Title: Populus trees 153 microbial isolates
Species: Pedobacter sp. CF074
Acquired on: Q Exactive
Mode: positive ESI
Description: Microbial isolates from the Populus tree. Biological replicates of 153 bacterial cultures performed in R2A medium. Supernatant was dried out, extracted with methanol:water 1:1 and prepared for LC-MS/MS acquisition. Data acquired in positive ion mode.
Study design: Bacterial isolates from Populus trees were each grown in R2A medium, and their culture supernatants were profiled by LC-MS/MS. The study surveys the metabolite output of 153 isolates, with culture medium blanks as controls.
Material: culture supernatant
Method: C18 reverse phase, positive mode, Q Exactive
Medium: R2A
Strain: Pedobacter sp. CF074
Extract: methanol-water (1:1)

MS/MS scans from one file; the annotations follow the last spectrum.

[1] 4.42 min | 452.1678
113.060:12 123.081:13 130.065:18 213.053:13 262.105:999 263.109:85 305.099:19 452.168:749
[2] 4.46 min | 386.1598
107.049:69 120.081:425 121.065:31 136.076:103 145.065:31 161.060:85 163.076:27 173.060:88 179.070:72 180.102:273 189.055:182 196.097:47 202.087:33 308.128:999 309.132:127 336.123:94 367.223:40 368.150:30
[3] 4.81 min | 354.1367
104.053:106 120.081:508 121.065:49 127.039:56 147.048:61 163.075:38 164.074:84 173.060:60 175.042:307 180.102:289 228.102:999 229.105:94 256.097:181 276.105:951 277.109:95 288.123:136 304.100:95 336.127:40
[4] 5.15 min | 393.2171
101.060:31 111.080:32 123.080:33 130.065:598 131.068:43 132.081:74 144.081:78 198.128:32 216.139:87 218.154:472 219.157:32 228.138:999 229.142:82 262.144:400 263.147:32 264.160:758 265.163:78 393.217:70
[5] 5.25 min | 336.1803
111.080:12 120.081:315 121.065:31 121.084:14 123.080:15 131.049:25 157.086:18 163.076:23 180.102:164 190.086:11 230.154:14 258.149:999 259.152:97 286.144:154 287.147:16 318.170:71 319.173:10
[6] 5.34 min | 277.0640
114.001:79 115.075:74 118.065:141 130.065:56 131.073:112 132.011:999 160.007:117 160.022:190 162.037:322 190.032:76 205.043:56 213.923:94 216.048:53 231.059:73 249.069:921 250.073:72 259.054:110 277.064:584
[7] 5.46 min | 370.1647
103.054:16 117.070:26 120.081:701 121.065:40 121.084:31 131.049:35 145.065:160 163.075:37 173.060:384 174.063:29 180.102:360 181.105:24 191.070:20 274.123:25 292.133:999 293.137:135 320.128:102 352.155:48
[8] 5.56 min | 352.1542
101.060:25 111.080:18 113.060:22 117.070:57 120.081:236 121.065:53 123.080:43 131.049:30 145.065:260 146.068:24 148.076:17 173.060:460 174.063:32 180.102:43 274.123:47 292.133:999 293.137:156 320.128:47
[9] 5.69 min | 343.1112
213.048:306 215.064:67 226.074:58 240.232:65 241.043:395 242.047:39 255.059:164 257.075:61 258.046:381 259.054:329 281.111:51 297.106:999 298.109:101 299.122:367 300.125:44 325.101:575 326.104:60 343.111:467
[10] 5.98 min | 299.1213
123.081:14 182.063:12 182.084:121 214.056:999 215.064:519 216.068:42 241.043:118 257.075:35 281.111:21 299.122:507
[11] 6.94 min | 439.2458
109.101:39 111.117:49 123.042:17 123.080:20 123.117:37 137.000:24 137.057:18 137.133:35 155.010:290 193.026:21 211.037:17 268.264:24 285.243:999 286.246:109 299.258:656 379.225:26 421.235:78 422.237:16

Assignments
1 (452.1678): Likely formula C23H27NO7 ([M+Na]+, ion C23H27NNaO7+). Likely class: Carboxylic acids and derivatives. Another ion of the same compound would help confirm this.
Peaks:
262.105 C12H17NNaO4+
452.168 C23H27NNaO7+ precursor
2 (386.1598): Ion formula C21H24NO6+; adduct and structure open. Likely class: Carboxylic acids and derivatives.
Peaks:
107.049 C7H7O+
136.076 C8H10NO+
161.060 C10H9O2+
173.060 C11H9O2+
179.070 C10H11O3+
180.102 C10H14NO2+
189.055 C11H9O3+
196.097 C10H14NO3+
308.128 C19H18NO3+
336.123 C20H18NO4+
3 (354.1367): Likely formula C17H23NO5S ([M+H]+, ion C17H24NO5S+). Likely class: Carboxylic acids and derivatives.
Peaks:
104.053 C4H10NS+
121.065 C8H9O+
127.039 C6H7O3+
147.048 C6H11O2S+
164.074 C6H14NO2S+
173.060 C11H9O2+
175.042 C7H11O3S+
180.102 C10H14NO2+
228.102 C14H14NO2+
256.097 C15H14NO3+
276.105 C15H18NO2S+
288.123 C16H18NO4+
304.100 C16H18NO3S+
4 (393.2171): Likely formula C24H28N2O3 ([M+H]+, ion C24H29N2O3+).
Peaks:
130.065 C9H8N+
132.081 C9H10N+
144.081 C10H10N+
216.139 C14H18NO+
218.154 C14H20NO+
228.138 C15H18NO+
262.144 C15H20NO3+
264.160 C15H22NO3+
393.217 C24H29N2O3+ precursor
5 (336.1803): Likely formula C18H25NO5 ([M+H]+, ion C18H26NO5+). Likely class: Carboxylic acids and derivatives.
Chance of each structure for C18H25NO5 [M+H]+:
COC(=O)C(Cc1ccccc1)NC(=O)C(CC(=O)O)CC(C)C (in silico), p=14%
none of these, p=86%
Peaks:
180.102 C10H14NO2+
258.149 C16H20NO2+
286.144 C17H20NO3+
318.170 C18H24NO4+
6 (277.0640): Ion formula C13H13N2O3S+; adduct and structure open.
Peaks:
114.001 C4H4NOS+
118.065 C8H8N+
130.065 C9H8N+
131.073 C9H9N+•
132.011 C4H6NO2S+
160.007 C5H6NO3S+
160.022 C9H6NS+
162.037 C9H8NS+
190.032 C10H8NOS+
205.043 C10H9N2OS+
216.048 C12H10NOS+
231.059 C12H11N2OS+
249.069 C12H13N2O2S+
259.054 C13H11N2O2S+
277.064 C13H13N2O3S+ precursor
7 (370.1647): Ion formula C21H24NO5+; adduct and structure open. Likely class: Carboxylic acids and derivatives.
Peaks:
145.065 C10H9O+
173.060 C11H9O2+
180.102 C10H14NO2+
292.133 C19H18NO2+
320.128 C20H18NO3+
352.155 C21H22NO4+
8 (352.1542): Ion formula C21H22NO4+; adduct and structure open. Likely class: Carboxylic acids and derivatives.
Peaks:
117.070 C9H9+
121.065 C8H9O+
123.080 C8H11O+
145.065 C10H9O+
173.060 C11H9O2+
180.102 C10H14NO2+
274.123 C19H16NO+
292.133 C19H18NO2+
320.128 C20H18NO3+
9 (343.1112): Likely formula C18H18N2O3S ([M+H]+, ion C18H19N2O3S+).
Peaks:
213.048 C12H9N2S+
215.064 C12H11N2S+
241.043 C13H9N2OS+
255.059 C14H11N2OS+
257.075 C14H13N2OS+
258.046 C13H10N2O2S+•
259.054 C13H11N2O2S+
281.111 C17H17N2S+
297.106 C17H17N2OS+
299.122 C17H19N2OS+
325.101 C18H17N2O2S+
343.111 C18H19N2O3S+ precursor
10 (299.1213): Likely formula C17H18N2OS ([M+H]+, ion C17H19N2OS+).
Peaks:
182.084 C12H10N2+•
214.056 C12H10N2S+•
215.064 C12H11N2S+
241.043 C13H9N2OS+
299.122 C17H19N2OS+ precursor
11 (439.2458): Best ion formula, uncertain: C20H40O8P+.
Peaks:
111.117 C8H15+
155.010 C3H8O5P+
285.243 C17H33O3+
299.258 C18H35O3+
421.235 C20H38O7P+
